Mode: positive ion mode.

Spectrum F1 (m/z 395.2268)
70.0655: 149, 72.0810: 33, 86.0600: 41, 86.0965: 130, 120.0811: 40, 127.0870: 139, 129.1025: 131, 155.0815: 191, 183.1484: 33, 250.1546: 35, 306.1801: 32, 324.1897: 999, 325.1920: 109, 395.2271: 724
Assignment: Ion C17H32N4NaO5+, likely [M+Na]+ of C17H32N4O5; structure open. Likely class: Polypeptides. This ion alone may not settle the call. Confidence 0.93. Retention 2.3 min.
Peak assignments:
- 70.0655 = C4H8N+
- 86.0600 = C4H8NO+
- 86.0965 = C5H12N+
- 120.0811 = C8H10N+
- 127.0870 = C6H11N2O+
- 129.1025 = C6H13N2O+
- 155.0815 = C7H11N2O2+
- 324.1897 = C14H27N3NaO4+
- 395.2271 = C17H32N4NaO5+ precursor

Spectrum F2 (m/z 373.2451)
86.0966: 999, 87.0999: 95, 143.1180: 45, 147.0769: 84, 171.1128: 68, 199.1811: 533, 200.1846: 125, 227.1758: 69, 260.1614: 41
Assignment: Ion C17H33N4O5+, likely [M+H]+ of C17H32N4O5; structure open. Likely class: Polypeptides. Confidence 0.99. Retention 2.3 min.
Peak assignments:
- 86.0966 = C5H12N+
- 143.1180 = C7H15N2O+
- 147.0769 = C5H11N2O3+
- 171.1128 = C8H15N2O2+
- 199.1811 = C11H23N2O+
- 227.1758 = C12H23N2O2+
- 260.1614 = C11H22N3O4+

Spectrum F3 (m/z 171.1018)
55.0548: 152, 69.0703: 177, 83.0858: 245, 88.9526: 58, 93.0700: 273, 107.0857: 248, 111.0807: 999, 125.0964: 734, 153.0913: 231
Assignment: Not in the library, but it fragments like 3-phenyllactic acid (O=C(O)C(O)Cc1ccccc1) offset by +4.0313 = +H4. Formula C9H14O3, [M+H]+. The link is tentative. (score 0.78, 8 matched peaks). Retention 2.4 min.
Peak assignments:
- 83.0858 = C6H11+
- 93.0700 = C7H9+
- 107.0857 = C8H11+
- 111.0807 = C7H11O+
- 125.0964 = C8H13O+
- 153.0913 = C9H13O2+

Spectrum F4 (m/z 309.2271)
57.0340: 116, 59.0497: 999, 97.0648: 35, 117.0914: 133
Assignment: Ion C15H33O6+, likely [M+H]+ of C15H32O6; structure open. Likely class: Organooxygen compounds. Confidence 0.99. Retention 3.2 min.
Peak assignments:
- 57.0340 = C3H5O+
- 59.0497 = C3H7O+
- 117.0914 = C6H13O2+
Chance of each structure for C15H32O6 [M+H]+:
- PPG (5), CC(O)COC(C)COC(C)COC(C)COC(C)CO, p=0.28
- CC(O)COCC(C)OC(C)COCC(C)OC(C)CO, p=0.08
- CC(O)COC(C)COCC(C)OCC(C)OCC(C)O, p=0.04
- OCCCOCCCOCCCOCCCOCCCO, p=0.03
- something else, p=0.57

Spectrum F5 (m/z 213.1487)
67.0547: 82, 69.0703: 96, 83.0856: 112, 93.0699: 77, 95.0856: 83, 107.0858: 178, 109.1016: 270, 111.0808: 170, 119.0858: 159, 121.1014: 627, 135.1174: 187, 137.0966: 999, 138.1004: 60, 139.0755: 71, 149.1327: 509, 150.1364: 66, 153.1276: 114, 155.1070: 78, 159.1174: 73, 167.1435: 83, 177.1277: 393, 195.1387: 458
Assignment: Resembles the [M+H]+ spectrum of 2-((1S)-1-Hydroxypentyl)-4-methoxy-2,3-dihydropyran-6-one (CCCCC(O)C1CC(OC)=CC(=O)O1, m/z 215.1278); the precursor differs by +CH2 -O. So [M+H]+ of C12H20O3. The formula is firmer than the structure. Retention 3.7 min.
Peak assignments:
- 67.0547 = C5H7+
- 69.0703 = C5H9+
- 83.0856 = C6H11+
- 93.0699 = C7H9+
- 95.0856 = C7H11+
- 107.0858 = C8H11+
- 109.1016 = C8H13+
- 111.0808 = C7H11O+
- 119.0858 = C9H11+
- 121.1014 = C9H13+
- 135.1174 = C10H15+
- 137.0966 = C9H13O+
- 139.0755 = C8H11O2+
- 149.1327 = C11H17+
- 153.1276 = C10H17O+
- 155.1070 = C9H15O2+
- 167.1435 = C11H19O+
- 177.1277 = C12H17O+
- 195.1387 = C12H19O2+

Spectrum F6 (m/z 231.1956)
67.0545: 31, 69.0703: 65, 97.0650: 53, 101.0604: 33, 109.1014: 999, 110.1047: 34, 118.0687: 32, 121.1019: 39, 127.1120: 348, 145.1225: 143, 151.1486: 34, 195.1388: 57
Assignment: Ion C13H27O3+, likely [M+H]+ of C13H26O3; structure open. Likely class: Fatty Acyls. Confidence 0.98. Retention 4.2 min.
Peak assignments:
- 69.0703 = C5H9+
- 97.0650 = C6H9O+
- 109.1014 = C8H13+
- 127.1120 = C8H15O+
- 145.1225 = C8H17O2+

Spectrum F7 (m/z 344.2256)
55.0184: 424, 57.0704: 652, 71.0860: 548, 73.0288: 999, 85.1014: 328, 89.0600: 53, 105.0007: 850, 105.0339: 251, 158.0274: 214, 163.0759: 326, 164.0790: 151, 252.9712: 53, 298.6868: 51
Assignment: Ion C18H34NO3S+, likely [M+H]+ of C18H33NO3S; structure open. Confidence 0.72. Retention 6.3 min.
Peak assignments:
- 55.0184 = C3H3O+
- 57.0704 = C4H9+
- 71.0860 = C5H11+
- 73.0288 = C3H5O2+
- 85.1014 = C6H13+
- 105.0007 = C3H5O2S+
- 105.0339 = C7H5O+
- 158.0274 = C6H8NO2S+
- 163.0759 = C10H11O2+
Chance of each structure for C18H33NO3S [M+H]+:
- CCCCCCCCCCCCOC(=O)CCS(=O)CCC#N (in silico), p=0.15
- something else, p=0.85

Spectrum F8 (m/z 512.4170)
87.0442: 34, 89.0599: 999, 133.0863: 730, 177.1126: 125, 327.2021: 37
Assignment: Ion C26H58NO8+, likely [M+NH4]+ of C26H54O8; structure open. Likely class: Organooxygen compounds. Confidence 0.96. Retention 6.4 min.
Peak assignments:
- 89.0599 = C4H9O2+
- 133.0863 = C6H13O3+
- 177.1126 = C8H17O4+
Chance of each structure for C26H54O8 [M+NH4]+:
- Dodecylheptaglycol, CCCCCCCCCCCCOCCOCCOCCOCCOCCOCCOCCO, p=0.30
- CCCCCCCCCCC(C)OCCOCCOCCOCCOCCOCCOCCO (in silico), p=0.05
- something else, p=0.65

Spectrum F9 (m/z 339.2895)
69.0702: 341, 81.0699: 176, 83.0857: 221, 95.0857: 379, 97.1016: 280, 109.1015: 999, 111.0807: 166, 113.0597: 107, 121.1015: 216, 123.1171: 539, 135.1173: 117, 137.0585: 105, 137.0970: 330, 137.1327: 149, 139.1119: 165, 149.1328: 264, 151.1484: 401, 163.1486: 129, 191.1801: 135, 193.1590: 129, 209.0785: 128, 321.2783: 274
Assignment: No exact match. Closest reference: MG 16:1 ([M+H-H2O]+ 311.2581), shifted by +28.0313 (+C2H4). Ion formula C21H39O3+. Treat the relationship as a lead only. Retention 6.5 min.
Peak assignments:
- 69.0702 = C5H9+
- 81.0699 = C6H9+
- 83.0857 = C6H11+
- 95.0857 = C7H11+
- 97.1016 = C7H13+
- 109.1015 = C8H13+
- 111.0807 = C7H11O+
- 121.1015 = C9H13+
- 123.1171 = C9H15+
- 135.1173 = C10H15+
- 137.1327 = C10H17+
- 139.1119 = C9H15O+
- 149.1328 = C11H17+
- 151.1484 = C11H19+
- 163.1486 = C12H19+
- 191.1801 = C14H23+

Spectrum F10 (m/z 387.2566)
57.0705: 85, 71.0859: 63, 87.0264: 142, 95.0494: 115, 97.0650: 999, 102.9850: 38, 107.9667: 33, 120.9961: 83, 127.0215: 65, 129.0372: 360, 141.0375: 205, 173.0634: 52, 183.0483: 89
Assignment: Formula C21H38O4S ([M+H]+), rings plus double bonds: 3. No structure assigned. Retention 6.8 min.
Peak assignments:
- 57.0705 = C4H9+
- 71.0859 = C5H11+
- 87.0264 = C4H7S+
- 95.0494 = C6H7O+
- 97.0650 = C6H9O+
- 120.9961 = C3H5O3S+
- 127.0215 = C6H7OS+
- 129.0372 = C6H9OS+
- 141.0375 = C7H9OS+
- 173.0634 = C8H13O2S+
- 183.0483 = C9H11O2S+

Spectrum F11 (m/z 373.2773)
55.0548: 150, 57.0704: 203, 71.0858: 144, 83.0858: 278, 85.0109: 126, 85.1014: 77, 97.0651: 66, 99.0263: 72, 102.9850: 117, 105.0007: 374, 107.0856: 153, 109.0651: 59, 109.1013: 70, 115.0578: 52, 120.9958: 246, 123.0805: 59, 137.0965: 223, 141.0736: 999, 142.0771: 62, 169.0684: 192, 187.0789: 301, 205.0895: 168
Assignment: Ion C21H41O3S+, likely [M+H]+ of C21H40O3S; structure open. Confidence 0.91. Retention 7.4 min.
Peak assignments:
- 55.0548 = C4H7+
- 57.0704 = C4H9+
- 71.0858 = C5H11+
- 83.0858 = C6H11+
- 85.0109 = C4H5S+
- 85.1014 = C6H13+
- 97.0651 = C6H9O+
- 99.0263 = C5H7S+
- 102.9850 = C3H3O2S+
- 105.0007 = C3H5O2S+
- 107.0856 = C8H11+
- 109.0651 = C7H9O+
- 109.1013 = C8H13+
- 115.0578 = C6H11S+
- 120.9958 = C3H5O3S+
- 123.0805 = C8H11O+
- 137.0965 = C9H13O+
- 141.0736 = C8H13S+
- 169.0684 = C9H13OS+
- 187.0789 = C9H15O2S+
- 205.0895 = C9H17O3S+

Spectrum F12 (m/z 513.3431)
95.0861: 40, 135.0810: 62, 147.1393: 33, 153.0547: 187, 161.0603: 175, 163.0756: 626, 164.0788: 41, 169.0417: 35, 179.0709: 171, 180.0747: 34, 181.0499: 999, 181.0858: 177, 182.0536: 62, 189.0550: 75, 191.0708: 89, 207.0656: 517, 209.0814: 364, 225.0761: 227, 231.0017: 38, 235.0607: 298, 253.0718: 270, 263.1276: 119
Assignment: Ion formula C28H49O8+; adduct and structure open. Confidence 0.90. Retention 7.6 min.
Peak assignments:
- 135.0810 = C9H11O+
- 153.0547 = C8H9O3+
- 161.0603 = C10H9O2+
- 163.0756 = C10H11O2+
- 179.0709 = C10H11O3+
- 181.0499 = C9H9O4+
- 181.0858 = C10H13O3+
- 189.0550 = C11H9O3+
- 191.0708 = C11H11O3+
- 207.0656 = C11H11O4+
- 209.0814 = C11H13O4+
- 225.0761 = C11H13O5+
- 235.0607 = C12H11O5+
- 253.0718 = C12H13O6+
- 263.1276 = C15H19O4+

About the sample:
Source: Homo sapiens
MS platform: Q Exactive
Study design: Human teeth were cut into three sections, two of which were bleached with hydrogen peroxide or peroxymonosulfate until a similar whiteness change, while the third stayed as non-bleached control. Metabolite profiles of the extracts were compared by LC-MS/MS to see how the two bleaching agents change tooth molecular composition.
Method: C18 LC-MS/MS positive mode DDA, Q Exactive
Material: tooth crown (enamel and dentin)
Treatment: no bleaching (control)
Title: phase 3 300 human teeth samples
Accession: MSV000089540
